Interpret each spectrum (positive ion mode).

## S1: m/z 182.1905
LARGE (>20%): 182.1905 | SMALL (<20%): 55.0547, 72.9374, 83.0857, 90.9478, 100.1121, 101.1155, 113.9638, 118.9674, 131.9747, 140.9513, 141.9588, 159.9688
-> Composition C12H24N+; not identified further. Likely class: Organonitrogen compounds. It comes off at 217 s.
Assigned peaks: 55.0547: C4H7+ (loss of C8H17N) | 83.0857: C6H11+ (loss of C6H13N) | 100.1121: C6H14N+ (loss of C6H10) | 182.1905: C12H24N+ (precursor)

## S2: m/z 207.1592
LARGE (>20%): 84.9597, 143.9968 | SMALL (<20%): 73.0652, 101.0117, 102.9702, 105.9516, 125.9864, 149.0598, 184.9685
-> Unknown. It comes off at 154 s.

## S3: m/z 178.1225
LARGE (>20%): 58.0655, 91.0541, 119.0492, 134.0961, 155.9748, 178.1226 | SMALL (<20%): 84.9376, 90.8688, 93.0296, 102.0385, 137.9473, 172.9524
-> Composition C11H16NO+; not identified further. It comes off at 169 s.
Candidates for C11H16NO [M]+, with the chance of each: 0.23 (2-formylphenyl)methyl-trimethylazanium, C[N+](C)(C)Cc1ccccc1C=O | 0.14 trimethyl(phenacyl)azanium, C[N+](C)(C)CC(=O)c1ccccc1 | 0.11 (3-formylphenyl)methyl-trimethylazanium, C[N+](C)(C)Cc1cccc(C=O)c1 | 0.05 (4-formylphenyl)methyl-trimethylazanium, C[N+](C)(C)Cc1ccc(C=O)cc1 | 0.47 none of these
Assigned peaks: 58.0655: C3H8N+ (loss of C8H8O) | 91.0541: C7H7+ (loss of C4H9NO) | 119.0492: C8H7O+ (loss of C3H9N) | 134.0961: C9H12N+ (loss of C2H4O) | 178.1226: C11H16NO+ (precursor)

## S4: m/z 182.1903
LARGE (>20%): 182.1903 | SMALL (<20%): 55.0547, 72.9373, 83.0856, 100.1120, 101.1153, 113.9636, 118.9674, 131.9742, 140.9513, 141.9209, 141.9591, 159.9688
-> Composition C12H24N+; not identified further. Likely class: Organonitrogen compounds. It comes off at 259 s.
Assigned peaks: 55.0547: C4H7+ (loss of C8H17N) | 83.0856: C6H11+ (loss of C6H13N) | 100.1120: C6H14N+ (loss of C6H10) | 182.1903: C12H24N+ (precursor)

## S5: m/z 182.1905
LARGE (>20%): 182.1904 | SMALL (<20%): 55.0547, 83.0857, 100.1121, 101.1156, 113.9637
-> Composition C12H24N+; not identified further. Likely class: Organonitrogen compounds. It comes off at 186 s.
Assigned peaks: 55.0547: C4H7+ (loss of C8H17N) | 83.0857: C6H11+ (loss of C6H13N) | 100.1121: C6H14N+ (loss of C6H10) | 182.1904: C12H24N+ (precursor)

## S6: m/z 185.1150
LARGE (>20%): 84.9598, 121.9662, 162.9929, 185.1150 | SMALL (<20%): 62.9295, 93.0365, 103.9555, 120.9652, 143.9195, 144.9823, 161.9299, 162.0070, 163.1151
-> No confident match or formula. It comes off at 230 s.

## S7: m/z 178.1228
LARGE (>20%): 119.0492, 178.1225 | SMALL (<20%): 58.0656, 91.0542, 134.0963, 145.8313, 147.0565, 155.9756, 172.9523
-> Composition C11H16NO+; not identified further. It comes off at 154 s.
Candidates for C11H16NO [M]+, with the chance of each: 0.17 (3-formylphenyl)methyl-trimethylazanium, C[N+](C)(C)Cc1cccc(C=O)c1 | 0.17 (2-formylphenyl)methyl-trimethylazanium, C[N+](C)(C)Cc1ccccc1C=O | 0.16 trimethyl(phenacyl)azanium, C[N+](C)(C)CC(=O)c1ccccc1 | 0.04 (4-formylphenyl)methyl-trimethylazanium, C[N+](C)(C)Cc1ccc(C=O)cc1 | 0.46 none of these
Assigned peaks: 58.0656: C3H8N+ (loss of C8H8O) | 91.0542: C7H7+ (loss of C4H9NO) | 119.0492: C8H7O+ (loss of C3H9N) | 134.0963: C9H12N+ (loss of C2H4O) | 178.1225: C11H16NO+ (precursor)

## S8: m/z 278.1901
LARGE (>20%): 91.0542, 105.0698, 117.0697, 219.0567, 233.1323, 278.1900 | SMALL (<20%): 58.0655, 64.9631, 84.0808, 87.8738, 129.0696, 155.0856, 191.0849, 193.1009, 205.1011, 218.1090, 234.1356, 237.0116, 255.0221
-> Composition C20H24N+; not identified further. Likely class: Dibenzocycloheptenes. It comes off at 286 s.
Assigned peaks: 58.0655: C3H8N+ | 84.0808: C5H10N+ (loss of C15H14) | 91.0542: C7H7+ (loss of C13H17N) | 105.0698: C8H9+ (loss of C12H15N) | 117.0697: C9H9+ (loss of C11H15N) | 129.0696: C10H9+ (loss of C10H15N) | 155.0856: C12H11+ (loss of C8H13N) | 191.0849: C15H11+ (loss of C5H13N) | 193.1009: C15H13+ (loss of C5H11N) | 205.1011: C16H13+ (loss of C4H11N) | 233.1323: C18H17+ (loss of C2H7N) | 278.1900: C20H24N+ (precursor)

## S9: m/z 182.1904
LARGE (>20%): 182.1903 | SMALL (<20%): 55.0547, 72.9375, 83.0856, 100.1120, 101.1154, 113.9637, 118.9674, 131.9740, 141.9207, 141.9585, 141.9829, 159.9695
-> Composition C12H24N+; not identified further. Likely class: Organonitrogen compounds. It comes off at 249 s.
Assigned peaks: 55.0547: C4H7+ (loss of C8H17N) | 83.0856: C6H11+ (loss of C6H13N) | 100.1120: C6H14N+ (loss of C6H10) | 182.1903: C12H24N+ (precursor)

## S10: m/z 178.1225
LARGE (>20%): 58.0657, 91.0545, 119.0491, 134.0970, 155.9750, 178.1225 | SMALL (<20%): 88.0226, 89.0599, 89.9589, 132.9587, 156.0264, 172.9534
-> Composition C11H16NO+; not identified further. It comes off at 139 s.
Candidates for C11H16NO [M]+, with the chance of each: 0.23 trimethyl(phenacyl)azanium, C[N+](C)(C)CC(=O)c1ccccc1 | 0.18 (3-formylphenyl)methyl-trimethylazanium, C[N+](C)(C)Cc1cccc(C=O)c1 | 0.17 (2-formylphenyl)methyl-trimethylazanium, C[N+](C)(C)Cc1ccccc1C=O | 0.04 (4-formylphenyl)methyl-trimethylazanium, C[N+](C)(C)Cc1ccc(C=O)cc1 | 0.38 none of these
Assigned peaks: 58.0657: C3H8N+ (loss of C8H8O) | 91.0545: C7H7+ (loss of C4H9NO) | 119.0491: C8H7O+ (loss of C3H9N) | 134.0970: C9H12N+ (loss of C2H4O) | 178.1225: C11H16NO+ (precursor)

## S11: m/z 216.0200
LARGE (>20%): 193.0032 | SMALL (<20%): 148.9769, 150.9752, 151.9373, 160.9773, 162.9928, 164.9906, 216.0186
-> No annotation. It comes off at 122 s.

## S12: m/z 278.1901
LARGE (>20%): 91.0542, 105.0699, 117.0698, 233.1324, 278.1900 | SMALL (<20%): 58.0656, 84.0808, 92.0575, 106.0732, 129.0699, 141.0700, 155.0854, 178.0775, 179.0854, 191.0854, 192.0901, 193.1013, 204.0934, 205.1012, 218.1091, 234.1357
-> Amitriptyline, C20H23N, [M+H]+, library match (level 2). SMILES CN(C)CCC=C1c2ccccc2CCc2ccccc21. Class: Benzenoids / Dibenzocycloheptenes. It comes off at 265 s.
Assigned peaks: 58.0656: C3H8N+ dimethyliminium | 84.0808: C5H10N+ (loss of C15H14) | 91.0542: C7H7+ benzyl/tropylium | 105.0699: C8H9+ (loss of C12H15N) | 117.0698: C9H9+ (loss of C11H15N) | 129.0699: C10H9+ (loss of C10H15N) | 141.0700: C11H9+ (loss of C9H15N) | 155.0854: C12H11+ (loss of C8H13N) | 179.0854: C14H11+ (loss of C6H13N) | 191.0854: C15H11+ (loss of C5H13N) | 193.1013: C15H13+ (loss of C5H11N) | 205.1012: C16H13+ from *C=C1c2ccccc2CCc2ccccc21 | 218.1091: C17H14+• | 233.1324: C18H17+ (loss of C2H7N) | 278.1900: C20H24N+ (precursor)

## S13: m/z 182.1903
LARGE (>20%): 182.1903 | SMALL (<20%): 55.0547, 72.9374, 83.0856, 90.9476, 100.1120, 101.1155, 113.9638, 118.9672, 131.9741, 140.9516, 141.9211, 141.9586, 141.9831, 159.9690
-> Composition C12H24N+; not identified further. Likely class: Organonitrogen compounds. It comes off at 269 s.
Assigned peaks: 55.0547: C4H7+ (loss of C8H17N) | 83.0856: C6H11+ (loss of C6H13N) | 100.1120: C6H14N+ (loss of C6H10) | 182.1903: C12H24N+ (precursor)

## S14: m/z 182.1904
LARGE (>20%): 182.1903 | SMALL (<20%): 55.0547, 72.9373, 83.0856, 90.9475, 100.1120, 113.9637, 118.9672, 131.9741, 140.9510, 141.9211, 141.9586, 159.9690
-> Composition C12H24N+; not identified further. It comes off at 133 s.
Assigned peaks: 55.0547: C4H7+ (loss of C8H17N) | 83.0856: C6H11+ (loss of C6H13N) | 100.1120: C6H14N+ (loss of C6H10) | 182.1903: C12H24N+ (precursor)

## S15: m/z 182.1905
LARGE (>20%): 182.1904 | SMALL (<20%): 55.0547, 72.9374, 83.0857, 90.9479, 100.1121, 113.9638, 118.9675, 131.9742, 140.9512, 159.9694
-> Composition C12H24N+; not identified further. Likely class: Organonitrogen compounds. It comes off at 227 s.
Assigned peaks: 55.0547: C4H7+ (loss of C8H17N) | 83.0857: C6H11+ (loss of C6H13N) | 100.1121: C6H14N+ (loss of C6H10) | 182.1904: C12H24N+ (precursor)

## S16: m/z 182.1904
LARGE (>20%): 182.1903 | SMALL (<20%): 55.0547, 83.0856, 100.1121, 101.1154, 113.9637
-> Composition C12H24N+; not identified further. Likely class: Organonitrogen compounds. It comes off at 164 s.
Assigned peaks: 55.0547: C4H7+ (loss of C8H17N) | 83.0856: C6H11+ (loss of C6H13N) | 100.1121: C6H14N+ (loss of C6H10) | 182.1903: C12H24N+ (precursor)

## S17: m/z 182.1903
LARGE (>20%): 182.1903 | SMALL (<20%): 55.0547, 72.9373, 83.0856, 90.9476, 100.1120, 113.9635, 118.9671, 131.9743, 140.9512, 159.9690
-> Composition C12H24N+; not identified further. Likely class: Organonitrogen compounds. It comes off at 238 s.
Assigned peaks: 55.0547: C4H7+ (loss of C8H17N) | 83.0856: C6H11+ (loss of C6H13N) | 100.1120: C6H14N+ (loss of C6H10) | 182.1903: C12H24N+ (precursor)

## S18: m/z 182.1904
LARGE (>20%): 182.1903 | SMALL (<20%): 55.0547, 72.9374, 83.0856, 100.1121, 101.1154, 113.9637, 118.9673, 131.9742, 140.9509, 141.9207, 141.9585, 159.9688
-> Composition C12H24N+; not identified further. Likely class: Organonitrogen compounds. It comes off at 143 s.
Assigned peaks: 55.0547: C4H7+ (loss of C8H17N) | 83.0856: C6H11+ (loss of C6H13N) | 100.1121: C6H14N+ (loss of C6H10) | 182.1903: C12H24N+ (precursor)

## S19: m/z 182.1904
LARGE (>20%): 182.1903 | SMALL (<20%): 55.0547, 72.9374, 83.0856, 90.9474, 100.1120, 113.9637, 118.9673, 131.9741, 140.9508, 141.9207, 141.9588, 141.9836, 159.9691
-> Composition C12H24N+; not identified further. Likely class: Organonitrogen compounds. It comes off at 280 s.
Assigned peaks: 55.0547: C4H7+ (loss of C8H17N) | 83.0856: C6H11+ (loss of C6H13N) | 100.1120: C6H14N+ (loss of C6H10) | 182.1903: C12H24N+ (precursor)

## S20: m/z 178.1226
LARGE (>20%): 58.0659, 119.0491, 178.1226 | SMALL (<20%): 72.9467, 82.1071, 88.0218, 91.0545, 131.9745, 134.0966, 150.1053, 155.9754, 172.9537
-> Composition C11H16NO+; not identified further. It comes off at 111 s.
Candidates for C11H16NO [M]+, with the chance of each: 0.19 (2-formylphenyl)methyl-trimethylazanium, C[N+](C)(C)Cc1ccccc1C=O | 0.09 [(E)-2-(4-hydroxyphenyl)ethenyl]-trimethylazanium, C[N+](C)(C)C=Cc1ccc(O)cc1 | 0.05 (3-formylphenyl)methyl-trimethylazanium, C[N+](C)(C)Cc1cccc(C=O)c1 | 0.04 trimethyl(phenacyl)azanium, C[N+](C)(C)CC(=O)c1ccccc1 | 0.63 none of these
Assigned peaks: 58.0659: C3H8N+ (loss of C8H8O) | 91.0545: C7H7+ (loss of C4H9NO) | 119.0491: C8H7O+ (loss of C3H9N) | 134.0966: C9H12N+ (loss of C2H4O) | 178.1226: C11H16NO+ (precursor)

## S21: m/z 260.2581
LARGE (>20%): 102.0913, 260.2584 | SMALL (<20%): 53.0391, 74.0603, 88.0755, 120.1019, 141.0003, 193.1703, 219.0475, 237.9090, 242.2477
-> C15H34NO2+; most likely C15H33NO2 as [M+H]+. No structure assigned. It comes off at 280 s.
Candidates for C15H33NO2 [M+H]+, with the chance of each: 0.14 2-(3-decoxypropylamino)ethanol, CCCCCCCCCCOCCCNCCO | 0.86 none of these
Assigned peaks: 74.0603: C3H8NO+ (loss of C12H26O) | 88.0755: C4H10NO+ (loss of C11H24O) | 102.0913: C5H12NO+ (loss of C10H22O) | 120.1019: C5H14NO2+ (loss of C10H20) | 242.2477: C15H32NO+ (loss of H2O) | 260.2584: C15H34NO2+ (precursor)

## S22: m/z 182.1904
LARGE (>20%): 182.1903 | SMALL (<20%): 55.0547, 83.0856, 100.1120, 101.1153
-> Composition C12H24N+; not identified further. Likely class: Organonitrogen compounds. It comes off at 154 s.
Assigned peaks: 55.0547: C4H7+ (loss of C8H17N) | 83.0856: C6H11+ (loss of C6H13N) | 100.1120: C6H14N+ (loss of C6H10) | 182.1903: C12H24N+ (precursor)

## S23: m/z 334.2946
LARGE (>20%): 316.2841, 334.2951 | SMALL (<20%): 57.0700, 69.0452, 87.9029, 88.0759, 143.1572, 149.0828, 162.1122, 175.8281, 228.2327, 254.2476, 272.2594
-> Ion formula probably C18H40NO4+. It comes off at 282 s.
Assigned peaks: 57.0700: C4H9+ | 88.0759: C4H10NO+ | 162.1122: C7H16NO3+ (loss of C11H24O) | 228.2327: C14H30NO+ (loss of C4H10O3) | 254.2476: C16H32NO+ (loss of C2H8O3) | 272.2594: C16H34NO2+ (loss of C2H6O2) | 316.2841: C18H38NO3+ (loss of H2O) | 334.2951: C18H40NO4+ (precursor)

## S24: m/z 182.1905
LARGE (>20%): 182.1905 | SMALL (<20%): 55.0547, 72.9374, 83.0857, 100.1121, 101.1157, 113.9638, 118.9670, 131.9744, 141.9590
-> Composition C12H24N+; not identified further. Likely class: Organonitrogen compounds. It comes off at 196 s.
Assigned peaks: 55.0547: C4H7+ (loss of C8H17N) | 83.0857: C6H11+ (loss of C6H13N) | 100.1121: C6H14N+ (loss of C6H10) | 182.1905: C12H24N+ (precursor)

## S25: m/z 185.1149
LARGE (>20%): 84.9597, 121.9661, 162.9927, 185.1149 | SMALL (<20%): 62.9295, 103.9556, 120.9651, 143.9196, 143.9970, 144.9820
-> No annotation. It comes off at 276 s.

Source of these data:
Acquired on: Q Exactive
Preparation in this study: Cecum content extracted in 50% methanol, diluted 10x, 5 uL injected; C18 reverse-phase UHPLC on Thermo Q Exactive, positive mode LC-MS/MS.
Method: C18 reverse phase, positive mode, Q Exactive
Material: standard mix
Run type: standard
Project: CMI - SEED - Cecum Metabolomics
Tags: rat, cecum, SEED, CMI
